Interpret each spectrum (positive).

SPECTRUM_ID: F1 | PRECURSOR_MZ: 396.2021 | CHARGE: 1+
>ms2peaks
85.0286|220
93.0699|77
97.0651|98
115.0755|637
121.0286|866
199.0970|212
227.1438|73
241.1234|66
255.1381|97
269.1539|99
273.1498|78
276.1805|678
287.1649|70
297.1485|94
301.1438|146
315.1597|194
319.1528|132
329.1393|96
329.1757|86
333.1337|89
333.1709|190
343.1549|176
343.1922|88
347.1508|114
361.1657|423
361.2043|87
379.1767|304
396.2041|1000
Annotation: Ion formula C20H30NO7+; adduct and structure open. Estimated probability 1.00. Retention time: 6.8 min.
Peak formulas, by exact mass: 85.0286 C4H5O2+; 93.0699 C7H9+; 97.0651 C6H9O+; 115.0755 C6H11O2+; 121.0286 C7H5O2+; 199.0970 C10H15O4+; 227.1438 C16H19O+; 255.1381 C17H19O2+; 269.1539 C18H21O2+; 273.1498 C17H21O3+; 276.1805 C13H26NO5+; 287.1649 C18H23O3+; 297.1485 C19H21O3+ loss of CH9NO4; 301.1438 C18H21O4+ loss of C2H9NO3; 315.1597 C19H23O4+ loss of CH7NO3; 329.1393 C19H21O5+ loss of CH9NO2; 333.1337 C18H21O6+ loss of C2H9NO; 333.1709 C19H25O5+ loss of CH5NO2; 343.1549 C20H23O5+ loss of 2 H2O + NH3; 361.1657 C20H25O6+ loss of H2O + NH3; 379.1767 C20H27O7+ loss of NH3; 396.2041 C20H30NO7+ (precursor)

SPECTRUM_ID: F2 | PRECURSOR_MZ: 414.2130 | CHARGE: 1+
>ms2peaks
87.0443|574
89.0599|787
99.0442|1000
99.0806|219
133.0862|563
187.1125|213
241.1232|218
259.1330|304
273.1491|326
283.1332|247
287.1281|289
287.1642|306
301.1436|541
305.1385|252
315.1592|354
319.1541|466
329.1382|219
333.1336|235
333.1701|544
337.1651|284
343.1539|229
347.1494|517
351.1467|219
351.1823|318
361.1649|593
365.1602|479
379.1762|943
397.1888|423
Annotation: Ion C20H32NO8+, likely [M+NH4]+ of C20H28O8; structure open. Estimated probability 0.98. Retention time: 6.8 min.
Peak formulas, by exact mass: 87.0443 C4H7O2+; 89.0599 C4H9O2+; 99.0442 C5H7O2+; 99.0806 C6H11O+; 133.0862 C6H13O3+; 187.1125 C13H15O+; 273.1491 C17H21O3+; 283.1332 C18H19O3+; 287.1281 C17H19O4+; 287.1642 C18H23O3+; 301.1436 C18H21O4+; 305.1385 C17H21O5+; 315.1592 C19H23O4+ loss of CH9NO4; 319.1541 C18H23O5+ loss of C2H9NO3; 329.1382 C19H21O5+ loss of CH11NO3; 333.1336 C18H21O6+ loss of C2H11NO2; 333.1701 C19H25O5+ loss of CH7NO3; 337.1651 C18H25O6+ loss of C2H7NO2; 343.1539 C20H23O5+ loss of H9NO3; 347.1494 C19H23O6+ loss of CH9NO2; 361.1649 C20H25O6+ loss of 2 H2O + NH3; 365.1602 C19H25O7+ loss of CH7NO; 379.1762 C20H27O7+ loss of H2O + NH3

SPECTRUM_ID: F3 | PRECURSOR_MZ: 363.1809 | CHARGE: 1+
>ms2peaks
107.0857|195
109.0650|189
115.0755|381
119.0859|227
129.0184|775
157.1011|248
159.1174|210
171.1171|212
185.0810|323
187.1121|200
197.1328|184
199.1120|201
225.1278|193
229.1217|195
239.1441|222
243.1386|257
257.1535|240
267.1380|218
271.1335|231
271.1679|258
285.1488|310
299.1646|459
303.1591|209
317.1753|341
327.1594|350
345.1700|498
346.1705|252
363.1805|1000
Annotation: Ion formula C20H27O6+; adduct and structure open. Estimated probability 1.00. Retention time: 6.8 min.
Peak formulas, by exact mass: 107.0857 C8H11+; 109.0650 C7H9O+; 115.0755 C6H11O2+; 119.0859 C9H11+; 129.0184 C5H5O4+; 157.1011 C12H13+; 159.1174 C12H15+; 171.1171 C13H15+; 185.0810 C9H13O4+; 187.1121 C13H15O+; 197.1328 C15H17+; 199.1120 C14H15O+; 225.1278 C16H17O+; 229.1217 C15H17O2+; 239.1441 C17H19O+; 243.1386 C16H19O2+; 257.1535 C17H21O2+; 267.1380 C18H19O2+ loss of C2H8O4; 271.1335 C17H19O3+ loss of C3H8O3; 285.1488 C18H21O3+ loss of C2H6O3; 299.1646 C19H23O3+ loss of CH2O2 + H2O; 303.1591 C18H23O4+ loss of C2H4O2; 317.1753 C19H25O4+ loss of CH2O2; 327.1594 C20H23O4+ loss of 2 H2O; 345.1700 C20H25O5+ loss of H2O; 363.1805 C20H27O6+ (precursor)

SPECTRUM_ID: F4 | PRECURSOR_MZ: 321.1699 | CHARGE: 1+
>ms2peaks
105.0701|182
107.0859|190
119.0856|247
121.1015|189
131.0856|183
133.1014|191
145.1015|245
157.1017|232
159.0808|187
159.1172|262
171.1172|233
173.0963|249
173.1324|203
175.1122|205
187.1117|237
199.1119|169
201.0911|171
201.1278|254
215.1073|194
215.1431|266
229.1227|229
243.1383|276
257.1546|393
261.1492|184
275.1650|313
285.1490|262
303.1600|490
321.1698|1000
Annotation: Ion C18H25O5+, likely [M+H]+ of C18H24O5; structure open. Estimated probability 0.89. Retention time: 6.8 min.
Peak formulas, by exact mass: 105.0701 C8H9+; 107.0859 C8H11+; 119.0856 C9H11+; 121.1015 C9H13+; 131.0856 C10H11+; 133.1014 C10H13+; 145.1015 C11H13+; 157.1017 C12H13+; 159.0808 C11H11O+; 159.1172 C12H15+; 171.1172 C13H15+; 173.0963 C12H13O+; 173.1324 C13H17+; 175.1122 C12H15O+; 187.1117 C13H15O+; 199.1119 C14H15O+; 201.0911 C13H13O2+; 201.1278 C14H17O+; 215.1073 C14H15O2+; 215.1431 C15H19O+; 229.1227 C15H17O2+ loss of C3H8O3; 243.1383 C16H19O2+ loss of C2H6O3; 257.1546 C17H21O2+ loss of CH2O2 + H2O; 261.1492 C16H21O3+ loss of C2H4O2; 275.1650 C17H23O3+ loss of CH2O2; 285.1490 C18H21O3+ loss of 2 H2O; 303.1600 C18H23O4+ loss of H2O; 321.1698 C18H25O5+ (precursor)

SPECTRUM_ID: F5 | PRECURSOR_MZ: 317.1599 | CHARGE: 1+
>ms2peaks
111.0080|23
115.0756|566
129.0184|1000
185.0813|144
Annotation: Ion formula probably C15H25O7+. Estimated probability 0.85. Retention time: 6.8 min.
Peak formulas, by exact mass: 115.0756 C6H11O2+; 129.0184 C5H5O4+; 185.0813 C9H13O4+

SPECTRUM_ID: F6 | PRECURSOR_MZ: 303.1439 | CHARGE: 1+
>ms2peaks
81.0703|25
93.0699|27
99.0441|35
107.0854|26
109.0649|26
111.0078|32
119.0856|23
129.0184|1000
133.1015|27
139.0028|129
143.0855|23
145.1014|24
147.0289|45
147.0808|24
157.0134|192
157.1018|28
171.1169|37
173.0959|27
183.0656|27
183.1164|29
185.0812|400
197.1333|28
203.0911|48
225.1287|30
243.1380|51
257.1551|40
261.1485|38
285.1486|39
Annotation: Ion formula C14H23O7+; adduct and structure open. Estimated probability 1.00. Retention time: 6.8 min.
Peak formulas, by exact mass: 129.0184 C5H5O4+; 147.0289 C5H7O5+; 157.0134 C6H5O5+; 185.0812 C9H13O4+; 203.0911 C9H15O5+

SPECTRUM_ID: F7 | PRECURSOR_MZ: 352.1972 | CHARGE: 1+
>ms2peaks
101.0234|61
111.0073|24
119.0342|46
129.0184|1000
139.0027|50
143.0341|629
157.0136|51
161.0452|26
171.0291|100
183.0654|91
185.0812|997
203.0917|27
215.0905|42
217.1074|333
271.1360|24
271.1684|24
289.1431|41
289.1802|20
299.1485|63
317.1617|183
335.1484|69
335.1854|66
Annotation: Ion C15H30NO8+, likely [M+NH4]+ of C15H26O8; structure open. Class: Carboxylic acids and derivatives. Estimated probability 1.00. Retention time: 6.9 min.
Peak formulas, by exact mass: 101.0234 C4H5O3+; 119.0342 C4H7O4+; 129.0184 C5H5O4+; 143.0341 C6H7O4+; 157.0136 C6H5O5+; 171.0291 C7H7O5+; 183.0654 C9H11O4+; 185.0812 C9H13O4+; 217.1074 C10H17O5+; 299.1485 C15H23O6+ loss of 2 H2O + NH3

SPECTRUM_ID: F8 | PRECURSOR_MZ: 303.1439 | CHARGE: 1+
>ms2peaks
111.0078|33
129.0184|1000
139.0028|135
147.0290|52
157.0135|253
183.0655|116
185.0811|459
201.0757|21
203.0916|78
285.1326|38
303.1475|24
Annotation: Ion formula C14H23O7+; adduct and structure open. Class: Carboxylic acids and derivatives. Estimated probability 1.00. Retention time: 7.0 min.
Peak formulas, by exact mass: 129.0184 C5H5O4+; 147.0290 C5H7O5+; 157.0135 C6H5O5+; 183.0655 C9H11O4+; 185.0811 C9H13O4+; 203.0916 C9H15O5+; 303.1475 C14H23O7+ (precursor)

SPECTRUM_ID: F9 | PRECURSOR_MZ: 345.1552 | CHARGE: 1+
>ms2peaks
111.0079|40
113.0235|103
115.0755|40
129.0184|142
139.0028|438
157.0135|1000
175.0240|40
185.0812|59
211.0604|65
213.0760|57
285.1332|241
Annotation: Ion formula C16H25O8+; adduct and structure open. Class: Carboxylic acids and derivatives. Estimated probability 0.99. Retention time: 7.0 min.
Peak formulas, by exact mass: 113.0235 C5H5O3+; 129.0184 C5H5O4+; 157.0135 C6H5O5+; 175.0240 C6H7O6+; 185.0812 C9H13O4+; 211.0604 C10H11O5+; 213.0760 C10H13O5+; 285.1332 C14H21O6+ loss of C2H4O2

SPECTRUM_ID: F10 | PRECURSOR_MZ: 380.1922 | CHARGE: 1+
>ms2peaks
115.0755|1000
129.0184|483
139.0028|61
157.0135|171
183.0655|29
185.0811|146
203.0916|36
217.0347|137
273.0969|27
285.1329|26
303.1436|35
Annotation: Ion C16H30NO9+, likely [M+NH4]+ of C16H26O9; structure open. Class: Carboxylic acids and derivatives. Estimated probability 0.99. Retention time: 7.0 min.
Peak formulas, by exact mass: 115.0755 C6H11O2+; 129.0184 C5H5O4+; 157.0135 C6H5O5+; 185.0811 C9H13O4+

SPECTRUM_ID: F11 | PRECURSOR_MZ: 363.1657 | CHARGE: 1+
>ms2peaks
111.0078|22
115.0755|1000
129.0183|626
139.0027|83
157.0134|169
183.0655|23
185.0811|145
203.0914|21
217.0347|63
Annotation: Ion formula C16H27O9+; adduct and structure open. Class: Carboxylic acids and derivatives. Estimated probability 1.00. Retention time: 7.0 min.
Peak formulas, by exact mass: 115.0755 C6H11O2+; 129.0183 C5H5O4+; 157.0134 C6H5O5+; 185.0811 C9H13O4+; 217.0347 C8H9O7+

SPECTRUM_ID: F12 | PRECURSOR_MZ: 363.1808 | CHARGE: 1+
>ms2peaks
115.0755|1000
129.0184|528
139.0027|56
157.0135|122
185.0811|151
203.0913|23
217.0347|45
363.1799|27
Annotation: Ion C20H27O6+, likely [M+H]+ of C20H26O6; structure open. Estimated probability 0.87. Retention time: 7.0 min.
Peak formulas, by exact mass: 115.0755 C6H11O2+; 129.0184 C5H5O4+; 157.0135 C6H5O5+; 185.0811 C9H13O4+; 363.1799 C20H27O6+ (precursor)

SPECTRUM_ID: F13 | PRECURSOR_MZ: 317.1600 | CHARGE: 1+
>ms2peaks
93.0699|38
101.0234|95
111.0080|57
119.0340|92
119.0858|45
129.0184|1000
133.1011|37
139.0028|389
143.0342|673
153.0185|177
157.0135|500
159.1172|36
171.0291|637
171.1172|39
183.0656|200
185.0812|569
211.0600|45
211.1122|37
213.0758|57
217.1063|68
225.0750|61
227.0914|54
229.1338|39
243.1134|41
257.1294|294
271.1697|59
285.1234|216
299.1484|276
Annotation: Ion formula C15H25O7+; adduct and structure open. Estimated probability 0.91. Retention time: 7.0 min.
Peak formulas, by exact mass: 101.0234 C4H5O3+; 111.0080 C5H3O3+; 119.0340 C4H7O4+; 119.0858 C9H11+; 129.0184 C5H5O4+; 143.0342 C6H7O4+; 153.0185 C7H5O4+; 157.0135 C6H5O5+; 171.0291 C7H7O5+; 183.0656 C9H11O4+; 185.0812 C9H13O4+; 213.0758 C10H13O5+; 227.0914 C11H15O5+ loss of C4H10O2; 299.1484 C15H23O6+ loss of H2O

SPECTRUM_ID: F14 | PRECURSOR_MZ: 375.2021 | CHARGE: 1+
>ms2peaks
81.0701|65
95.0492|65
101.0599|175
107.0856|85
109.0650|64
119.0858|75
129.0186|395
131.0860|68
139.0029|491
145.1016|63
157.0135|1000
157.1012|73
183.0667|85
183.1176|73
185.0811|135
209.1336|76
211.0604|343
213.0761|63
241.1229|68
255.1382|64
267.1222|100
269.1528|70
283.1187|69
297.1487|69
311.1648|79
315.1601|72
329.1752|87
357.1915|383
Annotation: Ion C18H31O8+, likely [M+H]+ of C18H30O8; structure open. Class: Carboxylic acids and derivatives. Estimated probability 0.92. Retention time: 7.0 min.
Peak formulas, by exact mass: 81.0701 C6H9+; 95.0492 C6H7O+; 101.0599 C5H9O2+; 107.0856 C8H11+; 109.0650 C7H9O+; 119.0858 C9H11+; 129.0186 C5H5O4+; 131.0860 C10H11+; 145.1016 C11H13+; 157.0135 C6H5O5+; 157.1012 C12H13+; 183.1176 C14H15+; 185.0811 C9H13O4+; 209.1336 C16H17+; 213.0761 C10H13O5+; 241.1229 C16H17O2+; 255.1382 C17H19O2+; 357.1915 C18H29O7+ loss of H2O

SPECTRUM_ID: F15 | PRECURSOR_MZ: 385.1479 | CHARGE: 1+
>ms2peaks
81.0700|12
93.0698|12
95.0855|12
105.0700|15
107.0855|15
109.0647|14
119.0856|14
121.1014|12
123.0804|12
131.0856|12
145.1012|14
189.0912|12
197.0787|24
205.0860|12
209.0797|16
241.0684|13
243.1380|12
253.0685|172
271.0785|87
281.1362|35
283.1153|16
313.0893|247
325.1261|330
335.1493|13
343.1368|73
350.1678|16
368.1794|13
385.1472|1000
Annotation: Ion C16H26NaO9+, likely [M+Na]+ of C16H26O9; structure open. Class: Carboxylic acids and derivatives. Estimated probability 0.97. Retention time: 7.0 min.
Peak formulas, by exact mass: 105.0700 C8H9+; 107.0855 C8H11+; 109.0647 C7H9O+; 119.0856 C9H11+; 145.1012 C11H13+; 197.0787 C8H14NaO4+; 253.0685 C10H14NaO6+; 271.0785 C10H16NaO7+; 281.1362 C13H22NaO5+; 283.1153 C12H20NaO6+; 313.0893 C12H18NaO8+ loss of C4H8O; 325.1261 C14H22NaO7+ loss of C2H4O2; 343.1368 C14H24NaO8+ loss of C2H2O; 385.1472 C16H26NaO9+ (precursor)

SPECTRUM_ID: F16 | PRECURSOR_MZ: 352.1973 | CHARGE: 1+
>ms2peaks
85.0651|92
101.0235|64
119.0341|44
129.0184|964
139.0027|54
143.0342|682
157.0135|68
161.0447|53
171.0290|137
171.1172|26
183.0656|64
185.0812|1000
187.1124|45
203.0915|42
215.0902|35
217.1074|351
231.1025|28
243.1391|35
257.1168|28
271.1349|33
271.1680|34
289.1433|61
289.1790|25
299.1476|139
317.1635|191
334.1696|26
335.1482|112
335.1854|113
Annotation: Ion C15H30NO8+, likely [M+NH4]+ of C15H26O8; structure open. Class: Carboxylic acids and derivatives. Estimated probability 0.99. Retention time: 7.1 min.
Peak formulas, by exact mass: 85.0651 C5H9O+; 101.0235 C4H5O3+; 119.0341 C4H7O4+; 129.0184 C5H5O4+; 143.0342 C6H7O4+; 157.0135 C6H5O5+; 161.0447 C6H9O5+; 171.0290 C7H7O5+; 183.0656 C9H11O4+; 185.0812 C9H13O4+; 187.1124 C13H15O+; 203.0915 C9H15O5+; 217.1074 C10H17O5+

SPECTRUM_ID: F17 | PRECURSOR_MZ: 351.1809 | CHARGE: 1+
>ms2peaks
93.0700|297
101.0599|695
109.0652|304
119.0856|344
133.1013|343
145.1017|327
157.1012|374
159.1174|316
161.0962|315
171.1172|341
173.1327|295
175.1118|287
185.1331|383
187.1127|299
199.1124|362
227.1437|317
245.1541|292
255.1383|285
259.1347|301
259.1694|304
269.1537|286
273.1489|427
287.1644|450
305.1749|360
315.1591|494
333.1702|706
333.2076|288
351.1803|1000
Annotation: Ion formula C19H27O6+; adduct and structure open. Estimated probability 1.00. Retention time: 7.1 min.
Peak formulas, by exact mass: 93.0700 C7H9+; 101.0599 C5H9O2+; 109.0652 C7H9O+; 119.0856 C9H11+; 133.1013 C10H13+; 145.1017 C11H13+; 157.1012 C12H13+; 159.1174 C12H15+; 161.0962 C11H13O+; 171.1172 C13H15+; 173.1327 C13H17+; 175.1118 C12H15O+; 185.1331 C14H17+; 187.1127 C13H15O+; 199.1124 C14H15O+; 227.1437 C16H19O+; 245.1541 C16H21O2+; 255.1383 C17H19O2+ loss of C2H8O4; 259.1694 C17H23O2+ loss of C2H4O4; 269.1537 C18H21O2+ loss of CH6O4; 273.1489 C17H21O3+ loss of C2H6O3; 287.1644 C18H23O3+ loss of CH2O2 + H2O; 305.1749 C18H25O4+ loss of CH2O2; 315.1591 C19H23O4+ loss of 2 H2O; 333.1702 C19H25O5+ loss of H2O; 351.1803 C19H27O6+ (precursor)

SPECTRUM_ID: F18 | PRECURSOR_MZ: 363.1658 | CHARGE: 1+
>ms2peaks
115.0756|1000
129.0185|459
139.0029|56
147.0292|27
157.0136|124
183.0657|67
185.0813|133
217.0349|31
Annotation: Ion formula C16H27O9+; adduct and structure open. Class: Carboxylic acids and derivatives. Estimated probability 1.00. Retention time: 7.1 min.
Peak formulas, by exact mass: 115.0756 C6H11O2+; 129.0185 C5H5O4+; 157.0136 C6H5O5+; 183.0657 C9H11O4+; 185.0813 C9H13O4+

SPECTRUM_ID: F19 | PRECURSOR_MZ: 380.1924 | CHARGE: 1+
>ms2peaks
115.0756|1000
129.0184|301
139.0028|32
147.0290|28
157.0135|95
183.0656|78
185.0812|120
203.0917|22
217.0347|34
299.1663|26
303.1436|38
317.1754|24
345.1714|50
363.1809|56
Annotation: Ion C16H30NO9+, likely [M+NH4]+ of C16H26O9; structure open. Class: Carboxylic acids and derivatives. Estimated probability 0.99. Retention time: 7.1 min.
Peak formulas, by exact mass: 115.0756 C6H11O2+; 129.0184 C5H5O4+; 157.0135 C6H5O5+; 183.0656 C9H11O4+; 185.0812 C9H13O4+

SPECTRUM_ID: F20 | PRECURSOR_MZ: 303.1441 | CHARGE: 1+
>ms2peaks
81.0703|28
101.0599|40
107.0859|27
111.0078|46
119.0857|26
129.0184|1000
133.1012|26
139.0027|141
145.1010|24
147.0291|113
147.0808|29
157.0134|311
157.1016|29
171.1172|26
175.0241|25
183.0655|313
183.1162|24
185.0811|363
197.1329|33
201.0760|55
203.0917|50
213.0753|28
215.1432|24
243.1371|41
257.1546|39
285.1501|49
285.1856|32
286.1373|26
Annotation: Ion formula C14H23O7+; adduct and structure open. Class: Carboxylic acids and derivatives. Estimated probability 1.00. Retention time: 7.1 min.
Peak formulas, by exact mass: 101.0599 C5H9O2+; 111.0078 C5H3O3+; 129.0184 C5H5O4+; 147.0291 C5H7O5+; 157.0134 C6H5O5+; 183.0655 C9H11O4+; 185.0811 C9H13O4+; 201.0760 C9H13O5+; 203.0917 C9H15O5+

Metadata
Organism listed for the study: Coral reef
Preparation in this study: Solid-phase extraction of dissolved organic matter from seawater incubations; LC-MS/MS on Q Exactive; feature-based molecular networking with MZmine2.
Run details: material: seawater exudate (dissolved organic matter); setting: coral reef, Mo'orea (mesocosm incubation)
Study: IIN - Coral Reef Metabolites Moorea
Keywords: GNPS, iin, coral reef, Moorea
